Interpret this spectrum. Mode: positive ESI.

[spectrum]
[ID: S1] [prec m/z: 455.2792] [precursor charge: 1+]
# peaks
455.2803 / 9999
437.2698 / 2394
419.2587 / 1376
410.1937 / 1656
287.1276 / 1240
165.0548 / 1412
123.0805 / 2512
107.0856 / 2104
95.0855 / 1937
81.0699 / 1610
Tentative composition C28H39O5+. It comes off at 4.8 min.
Fragment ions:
- 455.2803 C28H39O5+ precursor
- 437.2698 C28H37O4+ (loss of H2O)
- 419.2587 C28H35O3+ (loss of 2 H2O)
- 287.1276 C17H19O4+
- 165.0548 C9H9O3+
- 123.0805 C8H11O+
- 107.0856 C8H11+
- 95.0855 C7H11+
- 81.0699 C6H9+

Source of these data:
Source: Alternaria
MS platform: Q Exactive
Preparation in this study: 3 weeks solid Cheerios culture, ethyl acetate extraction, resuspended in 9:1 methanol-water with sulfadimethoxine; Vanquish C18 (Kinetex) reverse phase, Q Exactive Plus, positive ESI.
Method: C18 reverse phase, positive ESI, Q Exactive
Material: fungal culture extract
Time: 3 weeks
Extract: ethyl acetate
Title: Chemical and Genetic Fungal Diversity
